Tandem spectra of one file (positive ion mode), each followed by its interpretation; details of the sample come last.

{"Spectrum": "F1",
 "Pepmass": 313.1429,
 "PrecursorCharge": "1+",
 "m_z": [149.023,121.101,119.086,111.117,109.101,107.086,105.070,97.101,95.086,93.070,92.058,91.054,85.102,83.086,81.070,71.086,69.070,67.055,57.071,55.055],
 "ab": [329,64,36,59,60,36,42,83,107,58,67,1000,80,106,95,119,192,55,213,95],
 "label": ["C8H5O3+ (C11H16O lost)","C9H13+ (C10H8O4 lost)","","C8H15+","C8H13+","","C8H9+","C7H13+","C7H11+","C7H9+","","C7H7+","C6H13+","C6H11+","C6H9+","C5H11+","C5H9+","C5H7+","C4H9+","C4H7+"]}
Result: Ion formula C19H21O4+; adduct and structure open. Class: Benzene and substituted derivatives. Retention 0.1 min.

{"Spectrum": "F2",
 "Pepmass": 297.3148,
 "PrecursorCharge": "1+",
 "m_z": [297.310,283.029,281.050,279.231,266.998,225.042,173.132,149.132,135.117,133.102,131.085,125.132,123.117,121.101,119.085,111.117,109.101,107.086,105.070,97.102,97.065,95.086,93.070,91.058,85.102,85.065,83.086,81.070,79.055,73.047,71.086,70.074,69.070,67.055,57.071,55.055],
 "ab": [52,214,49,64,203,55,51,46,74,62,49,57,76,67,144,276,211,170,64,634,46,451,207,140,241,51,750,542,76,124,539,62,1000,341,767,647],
 "label": ["","","","","","","","","","","","C9H17+ (C11H24O lost)","C9H15+ (C11H26O lost)","","","C8H15+ (C12H26O lost)","C8H13+ (C12H28O lost)","","","C7H13+","","C7H11+","","","C6H13+","C5H9O+","C6H11+","C6H9+","","","C5H11+","","C5H9+","C5H7+","C4H9+","C4H7+"]}
Result: Ion formula C20H41O+; adduct and structure open. Retention 0.1 min.
Chance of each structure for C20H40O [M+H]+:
  phytol, CC(=CCO)CCCC(C)CCCC(C)CCCC(C)C (0.30)
  something else (0.70)

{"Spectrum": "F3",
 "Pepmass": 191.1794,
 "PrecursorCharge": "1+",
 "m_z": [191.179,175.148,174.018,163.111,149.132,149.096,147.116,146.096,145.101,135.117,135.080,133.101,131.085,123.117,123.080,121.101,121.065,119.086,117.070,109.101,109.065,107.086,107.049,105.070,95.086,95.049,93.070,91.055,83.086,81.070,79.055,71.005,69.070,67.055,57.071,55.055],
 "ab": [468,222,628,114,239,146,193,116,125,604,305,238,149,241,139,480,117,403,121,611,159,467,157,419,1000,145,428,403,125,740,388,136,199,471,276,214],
 "label": ["C14H23+ (precursor)","C13H19+ (CH4 lost)","","","C11H17+ (C3H6 lost)","","C11H15+ (C3H8 lost)","","","C10H15+ (C4H8 lost)","","C10H13+ (C4H10 lost)","","C9H15+ (C5H8 lost)","","C9H13+ (C5H10 lost)","","C9H11+ (C5H12 lost)","","C8H13+ (C6H10 lost)","","C8H11+ (C6H12 lost)","","C8H9+ (C6H14 lost)","C7H11+ (C7H12 lost)","","C7H9+ (C7H14 lost)","C7H7+ (C7H16 lost)","C6H11+ (C8H12 lost)","C6H9+ (C8H14 lost)","C6H7+ (C8H16 lost)","","C5H9+ (C9H14 lost)","C5H7+ (C9H16 lost)","C4H9+ (C10H14 lost)","C4H7+ (C10H16 lost)"]}
Result: Ion formula C14H23+; adduct and structure open. Retention 0.1 min.

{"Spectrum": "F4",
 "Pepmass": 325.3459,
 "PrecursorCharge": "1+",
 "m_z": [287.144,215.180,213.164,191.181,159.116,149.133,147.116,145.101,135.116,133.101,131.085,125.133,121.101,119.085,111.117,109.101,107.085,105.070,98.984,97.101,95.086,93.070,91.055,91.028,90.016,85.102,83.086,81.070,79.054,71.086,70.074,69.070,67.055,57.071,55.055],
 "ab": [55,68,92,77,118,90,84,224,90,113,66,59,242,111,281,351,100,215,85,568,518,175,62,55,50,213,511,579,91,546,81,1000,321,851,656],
 "label": ["","","","","","","","","","","","C9H17+","","","C8H15+","C8H13+","","","","C7H13+","C7H11+","","","","","C6H13+","C6H11+","C6H9+","","C5H11+","","C5H9+","C5H7+","C4H9+","C4H7+"]}
Result: C22H45O+; most likely C22H44O as [M+H]+. No structure assigned. Retention 0.1 min.

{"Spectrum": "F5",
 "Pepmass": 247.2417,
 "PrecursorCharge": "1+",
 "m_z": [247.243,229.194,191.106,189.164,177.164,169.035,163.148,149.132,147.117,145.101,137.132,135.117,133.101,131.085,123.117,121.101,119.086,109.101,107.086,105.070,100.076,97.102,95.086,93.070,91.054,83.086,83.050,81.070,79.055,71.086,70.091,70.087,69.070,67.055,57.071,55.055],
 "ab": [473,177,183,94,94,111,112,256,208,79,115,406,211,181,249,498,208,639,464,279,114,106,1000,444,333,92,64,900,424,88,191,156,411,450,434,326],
 "label": ["C18H31+ (precursor)","","","C14H21+ (C4H10 lost)","C13H21+ (C5H10 lost)","","C12H19+ (C6H12 lost)","C11H17+ (C7H14 lost)","C11H15+ (C7H16 lost)","","C10H17+ (C8H14 lost)","C10H15+ (C8H16 lost)","C10H13+ (C8H18 lost)","","C9H15+ (C9H16 lost)","C9H13+ (C9H18 lost)","C9H11+ (C9H20 lost)","C8H13+ (C10H18 lost)","C8H11+ (C10H20 lost)","C8H9+ (C10H22 lost)","","C7H13+ (C11H18 lost)","C7H11+ (C11H20 lost)","C7H9+ (C11H22 lost)","C7H7+ (C11H24 lost)","C6H11+ (C12H20 lost)","","C6H9+ (C12H22 lost)","C6H7+ (C12H24 lost)","C5H11+ (C13H20 lost)","","","C5H9+ (C13H22 lost)","C5H7+ (C13H24 lost)","C4H9+ (C14H22 lost)","C4H7+ (C14H24 lost)"]}
Result: Ion formula C18H31+; adduct and structure open. Retention 0.1 min.

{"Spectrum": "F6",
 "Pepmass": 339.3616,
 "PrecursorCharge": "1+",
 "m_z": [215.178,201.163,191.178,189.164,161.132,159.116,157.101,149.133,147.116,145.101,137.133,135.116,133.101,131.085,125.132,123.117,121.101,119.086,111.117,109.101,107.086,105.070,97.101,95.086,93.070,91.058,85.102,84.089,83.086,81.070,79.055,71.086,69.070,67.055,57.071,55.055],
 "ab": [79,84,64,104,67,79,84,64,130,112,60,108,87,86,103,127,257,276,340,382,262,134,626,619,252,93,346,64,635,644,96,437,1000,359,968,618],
 "label": ["","","","","","","","","","","C10H17+","","","","C9H17+","C9H15+","","","C8H15+","C8H13+","","","C7H13+","C7H11+","","","C6H13+","","C6H11+","C6H9+","","C5H11+","C5H9+","C5H7+","C4H9+","C4H7+"]}
Result: C23H47O+; most likely C23H46O as [M+H]+. No structure assigned. Retention 0.1 min.

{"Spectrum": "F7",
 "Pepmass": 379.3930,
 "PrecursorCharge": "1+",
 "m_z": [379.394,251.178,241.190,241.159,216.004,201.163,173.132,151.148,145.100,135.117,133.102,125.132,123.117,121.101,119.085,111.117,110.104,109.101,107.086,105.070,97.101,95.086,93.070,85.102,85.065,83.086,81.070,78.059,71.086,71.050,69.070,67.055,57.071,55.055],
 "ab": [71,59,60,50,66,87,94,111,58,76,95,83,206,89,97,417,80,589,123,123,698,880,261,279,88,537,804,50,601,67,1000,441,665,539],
 "label": ["C26H51O+ (precursor)","","","","","","","C11H19+","","C10H15+","","C9H17+","C9H15+","C9H13+","","C8H15+","","C8H13+","C8H11+","","C7H13+","C7H11+","C7H9+","C6H13+","C5H9O+","C6H11+","C6H9+","","C5H11+","C4H7O+","C5H9+","C5H7+","C4H9+","C4H7+"]}
Result: Ion formula C26H51O+; adduct and structure open. Retention 0.1 min.
Chance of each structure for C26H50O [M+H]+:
  hexacos-3-en-2-one, CCCCCCCCCCCCCCCCCCCCCCC=CC(C)=O (0.42)
  something else (0.58)

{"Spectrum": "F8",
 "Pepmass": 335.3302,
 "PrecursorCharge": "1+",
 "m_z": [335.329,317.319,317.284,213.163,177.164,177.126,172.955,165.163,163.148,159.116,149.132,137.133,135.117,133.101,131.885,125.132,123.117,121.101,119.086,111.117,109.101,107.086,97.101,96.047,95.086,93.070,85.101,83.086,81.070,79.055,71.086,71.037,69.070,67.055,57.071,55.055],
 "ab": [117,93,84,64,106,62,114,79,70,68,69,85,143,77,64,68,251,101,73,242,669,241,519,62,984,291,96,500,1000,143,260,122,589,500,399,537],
 "label": ["C23H43O+ (precursor)","C23H41+ (H2O lost)","","","C13H21+ (C10H22O lost)","","","C12H21+ (C11H22O lost)","C12H19+ (C11H24O lost)","","C11H17+ (C12H26O lost)","C10H17+ (C13H26O lost)","C10H15+","C10H13+","","C9H17+","C9H15+","C9H13+","C9H11+","C8H15+","C8H13+","C8H11+","C7H13+","","C7H11+","C7H9+","C6H13+","C6H11+","C6H9+","C6H7+","C5H11+","","C5H9+","C5H7+","C4H9+","C4H7+"]}
Result: Ion formula C23H43O+; adduct and structure open. Retention 0.1 min.

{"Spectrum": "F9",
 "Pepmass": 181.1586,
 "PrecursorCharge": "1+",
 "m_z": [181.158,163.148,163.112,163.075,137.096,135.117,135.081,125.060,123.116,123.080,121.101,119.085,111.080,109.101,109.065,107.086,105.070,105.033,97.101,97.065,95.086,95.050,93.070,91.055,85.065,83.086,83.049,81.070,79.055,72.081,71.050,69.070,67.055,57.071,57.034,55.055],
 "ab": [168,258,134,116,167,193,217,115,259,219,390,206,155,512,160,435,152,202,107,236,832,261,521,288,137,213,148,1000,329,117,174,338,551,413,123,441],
 "label": ["C12H21O+ (precursor)","C12H19+ (H2O lost)","","","C9H13O+ (C3H8 lost)","C10H15+ (C2H6O lost)","","","C9H15+ (C3H6O lost)","C8H11O+ (C4H10 lost)","C9H13+ (C3H8O lost)","C9H11+ (C3H10O lost)","C7H11O+ (C5H10 lost)","C8H13+ (C4H8O lost)","C7H9O+ (C5H12 lost)","C8H11+ (C4H10O lost)","","","C7H13+ (C5H8O lost)","C6H9O+ (C6H12 lost)","C7H11+ (C5H10O lost)","C6H7O+ (C6H14 lost)","C7H9+ (C5H12O lost)","C7H7+ (C5H14O lost)","C5H9O+ (C7H12 lost)","C6H11+ (C6H10O lost)","C5H7O+ (C7H14 lost)","C6H9+ (C6H12O lost)","C6H7+ (C6H14O lost)","","C4H7O+ (C8H14 lost)","C5H9+ (C7H12O lost)","C5H7+ (C7H14O lost)","C4H9+ (C8H12O lost)","C3H5O+ (C9H16 lost)","C4H7+ (C8H14O lost)"]}
Result: Ion formula C12H21O+; adduct and structure open. Retention 0.1 min.

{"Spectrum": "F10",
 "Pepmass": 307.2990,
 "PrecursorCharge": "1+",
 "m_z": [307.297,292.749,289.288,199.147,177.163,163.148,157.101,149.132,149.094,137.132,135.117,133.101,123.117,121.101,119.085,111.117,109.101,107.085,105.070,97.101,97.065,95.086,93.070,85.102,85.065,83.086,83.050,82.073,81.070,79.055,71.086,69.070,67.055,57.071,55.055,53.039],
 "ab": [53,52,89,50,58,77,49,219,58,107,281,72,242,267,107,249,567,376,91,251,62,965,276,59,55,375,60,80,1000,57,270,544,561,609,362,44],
 "label": ["C21H39O+ (precursor)","","C21H37+ (H2O lost)","","C13H21+ (C8H18O lost)","C12H19+ (C9H20O lost)","","C11H17+ (C10H22O lost)","","C10H17+ (C11H22O lost)","C10H15+ (C11H24O lost)","C10H13+ (C11H26O lost)","C9H15+ (C12H24O lost)","C9H13+ (C12H26O lost)","C9H11+ (C12H28O lost)","C8H15+ (C13H24O lost)","C8H13+ (C13H26O lost)","C8H11+","C8H9+","C7H13+","C6H9O+","C7H11+","C7H9+","C6H13+","C5H9O+","C6H11+","C5H7O+","","C6H9+","C6H7+","C5H11+","C5H9+","C5H7+","C4H9+","C4H7+","C4H5+"]}
Result: Ion formula C21H39O+; adduct and structure open. Retention 0.1 min.

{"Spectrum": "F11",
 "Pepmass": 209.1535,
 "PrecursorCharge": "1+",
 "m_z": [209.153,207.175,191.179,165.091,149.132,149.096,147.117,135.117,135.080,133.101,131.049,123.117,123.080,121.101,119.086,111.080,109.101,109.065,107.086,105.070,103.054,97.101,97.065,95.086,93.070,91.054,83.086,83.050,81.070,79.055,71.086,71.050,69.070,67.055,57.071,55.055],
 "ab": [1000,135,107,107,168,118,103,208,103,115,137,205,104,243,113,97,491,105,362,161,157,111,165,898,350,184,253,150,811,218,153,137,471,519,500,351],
 "label": ["C13H21O2+ (precursor)","","","C10H13O2+ (C3H8 lost)","C11H17+ (C2H4O2 lost)","C10H13O+ (C3H8O lost)","C11H15+ (C2H6O2 lost)","C10H15+ (C3H6O2 lost)","C9H11O+ (C4H10O lost)","C10H13+ (C3H8O2 lost)","","C9H15+ (C4H6O2 lost)","C8H11O+ (C5H10O lost)","C9H13+ (C4H8O2 lost)","C9H11+ (C4H10O2 lost)","C7H11O+ (C6H10O lost)","C8H13+ (C5H8O2 lost)","C7H9O+ (C6H12O lost)","C8H11+ (C5H10O2 lost)","C8H9+ (C5H12O2 lost)","C8H7+ (C5H14O2 lost)","C7H13+ (C6H8O2 lost)","C6H9O+ (C7H12O lost)","C7H11+ (C6H10O2 lost)","C7H9+ (C6H12O2 lost)","C7H7+ (C6H14O2 lost)","C6H11+ (C7H10O2 lost)","C5H7O+ (C8H14O lost)","C6H9+ (C7H12O2 lost)","C6H7+ (C7H14O2 lost)","C5H11+ (C8H10O2 lost)","C4H7O+ (C9H14O lost)","C5H9+ (C8H12O2 lost)","C5H7+ (C8H14O2 lost)","C4H9+ (C9H12O2 lost)","C4H7+ (C9H14O2 lost)"]}
Result: Ion formula C13H21O2+; adduct and structure open. Retention 0.1 min.

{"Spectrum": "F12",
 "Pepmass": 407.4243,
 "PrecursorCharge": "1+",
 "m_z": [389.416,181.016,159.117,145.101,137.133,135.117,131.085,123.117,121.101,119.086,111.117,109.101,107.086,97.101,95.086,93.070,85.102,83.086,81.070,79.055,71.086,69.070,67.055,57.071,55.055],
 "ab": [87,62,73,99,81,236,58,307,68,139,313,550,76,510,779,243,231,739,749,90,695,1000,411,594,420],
 "label": ["","","","","C10H17+","C10H15+","","C9H15+","C9H13+","","C8H15+","C8H13+","C8H11+","C7H13+","C7H11+","C7H9+","C6H13+","C6H11+","C6H9+","C6H7+","C5H11+","C5H9+","C5H7+","C4H9+","C4H7+"]}
Result: Ion formula C28H55O+; adduct and structure open. Retention 0.2 min.
Chance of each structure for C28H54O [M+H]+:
  octacosa-19,22-dien-10-ol, CCCCCC=CCC=CCCCCCCCCC(O)CCCCCCCCC (0.09)
  octacosa-19,22-dien-11-ol, CCCCCC=CCC=CCCCCCCCC(O)CCCCCCCCCC (0.05)
  CCCCCCCCC=CCCCCCCCCCCCCCCCCC(C)=O (in silico) (0.03)
  something else (0.83)

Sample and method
Instrument: Q Exactive Plus
Method: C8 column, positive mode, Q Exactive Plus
Run type: pooled QC
Project: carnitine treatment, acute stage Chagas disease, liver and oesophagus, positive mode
